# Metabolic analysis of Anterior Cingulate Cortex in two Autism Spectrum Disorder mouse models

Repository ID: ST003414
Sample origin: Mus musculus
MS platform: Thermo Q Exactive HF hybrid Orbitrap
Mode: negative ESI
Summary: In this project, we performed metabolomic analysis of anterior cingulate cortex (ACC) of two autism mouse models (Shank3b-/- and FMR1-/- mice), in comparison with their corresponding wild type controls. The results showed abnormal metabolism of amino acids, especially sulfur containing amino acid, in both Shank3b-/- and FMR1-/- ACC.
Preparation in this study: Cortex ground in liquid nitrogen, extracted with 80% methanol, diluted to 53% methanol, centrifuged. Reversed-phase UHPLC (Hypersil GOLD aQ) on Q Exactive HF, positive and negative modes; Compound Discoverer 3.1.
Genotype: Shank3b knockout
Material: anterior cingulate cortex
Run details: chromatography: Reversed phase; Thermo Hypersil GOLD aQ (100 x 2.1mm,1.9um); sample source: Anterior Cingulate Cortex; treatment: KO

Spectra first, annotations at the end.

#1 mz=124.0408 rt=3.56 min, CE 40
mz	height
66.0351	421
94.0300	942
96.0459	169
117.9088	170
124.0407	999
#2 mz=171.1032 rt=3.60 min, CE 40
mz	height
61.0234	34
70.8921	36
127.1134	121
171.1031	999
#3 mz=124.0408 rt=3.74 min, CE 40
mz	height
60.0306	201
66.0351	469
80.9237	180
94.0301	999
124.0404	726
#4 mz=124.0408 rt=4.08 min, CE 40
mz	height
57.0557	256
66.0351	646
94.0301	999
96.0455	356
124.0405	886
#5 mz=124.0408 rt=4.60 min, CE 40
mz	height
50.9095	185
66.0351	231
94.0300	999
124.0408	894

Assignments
1 (124.0408): Ion C6H6NO2-, likely [M-H]- of C6H7NO2; structure open. Estimated probability 1.00.
Peak assignments: 124.0407 C6H6NO2- precursor; 96.0459 C5H6NO- loss of CO; 94.0300 C5H4NO- loss of CH2O; 66.0351 C4H4N- loss of C2H2O2
Structure candidates for C6H7NO2 [M-H]-, most likely first: 0.24 5-(hydroxymethyl)-1H-pyrrole-2-carbaldehyde, O=Cc1ccc(CO)[nH]1; 0.13 4-(hydroxymethyl)-1H-pyrrole-2-carbaldehyde, O=Cc1cc(CO)c[nH]1; 0.09 3-(hydroxymethyl)-1H-pyrrole-2-carbaldehyde, O=Cc1[nH]ccc1CO; 0.54 something else
2 (171.1032): Ion formula C9H15O3-; adduct and structure open.
Peak assignments: 171.1031 C9H15O3- precursor; 127.1134 C8H15O- loss of CO2
3 (124.0408): Ion C6H6NO2-, likely [M-H]- of C6H7NO2; structure open.
Peak assignments: 124.0404 C6H6NO2- precursor; 94.0301 C5H4NO- loss of CH2O; 66.0351 C4H4N- loss of C2H2O2
Structure candidates for C6H7NO2 [M-H]-, most likely first: 0.12 5-(hydroxymethyl)-1H-pyrrole-2-carbaldehyde, O=Cc1ccc(CO)[nH]1; 0.04 3-Hydroxypyridine-2-methanol, OCc1ncccc1O; 0.84 something else
4 (124.0408): Ion C6H6NO2-, likely [M-H]- of C6H7NO2; structure open. Estimated probability 0.99.
Peak assignments: 124.0405 C6H6NO2- precursor; 96.0455 C5H6NO- loss of CO; 94.0301 C5H4NO- loss of CH2O; 66.0351 C4H4N- loss of C2H2O2
Structure candidates for C6H7NO2 [M-H]-, most likely first: 0.24 5-(hydroxymethyl)-1H-pyrrole-2-carbaldehyde, O=Cc1ccc(CO)[nH]1; 0.13 4-(hydroxymethyl)-1H-pyrrole-2-carbaldehyde, O=Cc1cc(CO)c[nH]1; 0.09 3-(hydroxymethyl)-1H-pyrrole-2-carbaldehyde, O=Cc1[nH]ccc1CO; 0.54 something else
5 (124.0408): Ion C6H6NO2-, likely [M-H]- of C6H7NO2; structure open.
Peak assignments: 124.0408 C6H6NO2- precursor; 94.0300 C5H4NO- loss of CH2O; 66.0351 C4H4N- loss of C2H2O2
Structure candidates for C6H7NO2 [M-H]-, most likely first: 0.16 5-(hydroxymethyl)-1H-pyrrole-2-carbaldehyde, O=Cc1ccc(CO)[nH]1; 0.15 4-(hydroxymethyl)-1H-pyrrole-2-carbaldehyde, O=Cc1cc(CO)c[nH]1; 0.06 3-(hydroxymethyl)-1H-pyrrole-2-carbaldehyde, O=Cc1[nH]ccc1CO; 0.63 something else
